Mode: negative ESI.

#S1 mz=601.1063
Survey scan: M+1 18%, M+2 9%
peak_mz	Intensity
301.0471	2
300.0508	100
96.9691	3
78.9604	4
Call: Ion formula C16H31N2O18P2-; adduct and structure open. Retention time: 458 s.

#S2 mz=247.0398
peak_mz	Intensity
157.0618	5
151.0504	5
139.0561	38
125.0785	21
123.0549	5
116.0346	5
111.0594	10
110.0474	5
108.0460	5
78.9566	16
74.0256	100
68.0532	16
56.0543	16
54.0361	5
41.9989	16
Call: Ion C8H11N2O5S-, likely [M-H]- of C8H12N2O5S; structure open. Retention time: 459 s.
Fragment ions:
  41.9989: CNO-
  54.0361: C3H4N- loss of C5H7NO5S
  74.0256: C2H4NO2- loss of C6H7NO3S
  108.0460: C6H6NO- loss of C2H5NO4S
  116.0346: C4H6NO3- loss of C4H5NO2S
  151.0504: C7H7N2O2- loss of CH4O3S
  157.0618: C6H9N2O3- loss of C2H2O2S

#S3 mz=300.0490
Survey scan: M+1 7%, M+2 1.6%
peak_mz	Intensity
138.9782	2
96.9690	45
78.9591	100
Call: Ion formula C8H15NO9P-; adduct and structure open. Possibly formed in the source. Retention time: 460 s.
Fragment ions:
  78.9591: O3P-
  96.9690: H2O4P-

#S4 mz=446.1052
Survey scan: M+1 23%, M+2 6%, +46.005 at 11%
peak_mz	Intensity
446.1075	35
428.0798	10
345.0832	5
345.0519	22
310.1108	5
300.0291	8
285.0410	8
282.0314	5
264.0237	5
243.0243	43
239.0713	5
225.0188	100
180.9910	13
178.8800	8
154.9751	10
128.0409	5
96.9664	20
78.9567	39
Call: Ion C14H25NO13P-, likely [M-H]- of C14H26NO13P; structure open. Retention time: 461 s.
Fragment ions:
  154.9751: C2H4O6P-
  180.9910: C4H6O6P-
  300.0291: C11H11NO7P- loss of C3H14O6
  345.0832: C14H17O10- loss of H8NO3P
  446.1075: C14H25NO13P- (precursor)

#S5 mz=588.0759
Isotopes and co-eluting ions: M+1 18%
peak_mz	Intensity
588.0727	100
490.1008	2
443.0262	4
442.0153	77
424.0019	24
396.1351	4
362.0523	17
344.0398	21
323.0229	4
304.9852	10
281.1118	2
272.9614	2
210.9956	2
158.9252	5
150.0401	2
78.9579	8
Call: [M-H]- of C16H25N5O15P2. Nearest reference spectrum GDP-L-fucose, CC1OC(OP(=O)(O)OP(=O)(O)OCC2OC(n3cnc4c(=O)[nH]c(N)nc43)C(O)C2O)C(O)C(O)C1O; the fit is partial, so an isomer is as likely. Retention time: 462 s.
Fragment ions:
  78.9579: O3P-
  150.0401: C4H8NO5-
  588.0727: C16H24N5O15P2- (precursor)

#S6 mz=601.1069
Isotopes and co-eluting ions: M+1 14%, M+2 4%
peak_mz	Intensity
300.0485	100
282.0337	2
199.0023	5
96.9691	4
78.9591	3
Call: Ion formula C16H31N2O18P2-; adduct and structure open. Retention time: 462 s.
Fragment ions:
  300.0485: C8H15NO9P-

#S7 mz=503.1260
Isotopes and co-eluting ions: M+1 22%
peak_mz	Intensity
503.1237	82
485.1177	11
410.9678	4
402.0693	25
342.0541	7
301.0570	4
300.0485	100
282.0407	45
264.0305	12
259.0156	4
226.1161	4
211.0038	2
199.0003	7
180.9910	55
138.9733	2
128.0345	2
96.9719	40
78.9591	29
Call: Ion C16H28N2O14P-, likely [M-H]- of C16H29N2O14P; structure open. Retention time: 463 s.
Structure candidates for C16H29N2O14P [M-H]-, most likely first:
  diacetylchitobiose-6'-phosphate, CC(=O)NC1C(O)OC(CO)C(OC2OC(COP(=O)(O)O)C(O)C(O)C2NC(C)=O)C1O, p=0.08
  alpha-ManpAc-(1-P-6)-ManpAc, CC(=O)NC1C(O)OC(COP(=O)(O)OC2OC(CO)C(O)C(O)C2NC(C)=O)C(O)C1O, p=0.05
  something else, p=0.87
Fragment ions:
  78.9591: O3P-
  180.9910: C4H6O6P-
  300.0485: C8H15NO9P-
  301.0570: C12H13O9-
  485.1177: C16H26N2O13P- loss of H2O
  503.1237: C16H28N2O14P- (precursor)

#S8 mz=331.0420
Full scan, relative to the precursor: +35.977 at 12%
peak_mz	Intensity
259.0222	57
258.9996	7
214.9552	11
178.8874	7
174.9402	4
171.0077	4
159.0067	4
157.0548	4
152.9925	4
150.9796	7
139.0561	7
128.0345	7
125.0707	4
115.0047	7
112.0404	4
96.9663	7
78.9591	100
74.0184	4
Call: Ion C9H16O11P-, likely [M-H]- of C9H17O11P; structure open. Class: Organooxygen compounds. Retention time: 464 s.
Structure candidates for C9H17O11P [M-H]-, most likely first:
  O=C(CO)COP(=O)(O)OC1C(O)C(O)C(O)C(O)C1O (in silico), p=0.19
  O=C(O)CCOP(=O)(O)OC1C(O)C(O)C(O)C(O)C1O (in silico), p=0.03
  something else, p=0.78
Fragment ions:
  78.9591: O3P-
  115.0047: C4H3O4-
  150.9796: C3H4O5P- loss of C6H12O6
  258.9996: C9H8O7P- loss of H8O4
  259.0222: C6H12O9P- loss of C3H4O2

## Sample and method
Organism: Homo sapiens
Mass spectrometer: ABI Sciex 6600 TripleTOF
Material: Cultured cells
Genotype: wild type
Strain: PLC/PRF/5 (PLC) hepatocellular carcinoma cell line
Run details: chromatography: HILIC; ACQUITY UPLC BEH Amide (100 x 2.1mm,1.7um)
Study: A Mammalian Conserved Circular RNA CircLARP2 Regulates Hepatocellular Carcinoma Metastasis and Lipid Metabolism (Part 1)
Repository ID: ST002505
